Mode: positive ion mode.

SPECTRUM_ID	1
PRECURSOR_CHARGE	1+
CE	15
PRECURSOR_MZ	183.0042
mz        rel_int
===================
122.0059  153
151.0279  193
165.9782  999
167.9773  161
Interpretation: Ion C7H7N2S2+, likely [M+H]+ of C7H6N2S2; structure open. Estimated probability 0.96. Eluted at 8.6 min.
Structure candidates for C7H6N2S2 [M+H]+, most likely first: S-(1,3-benzothiazol-2-yl)thiohydroxylamine, NSc1nc2ccccc2s1 0.13; not listed 0.87
Fragment ions: 165.9782 C7H4NS2+ (loss of NH3); 122.0059 C6H4NS+ (loss of CH3NS)

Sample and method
Mass spectrometer: Waters SYNAPT G2-S
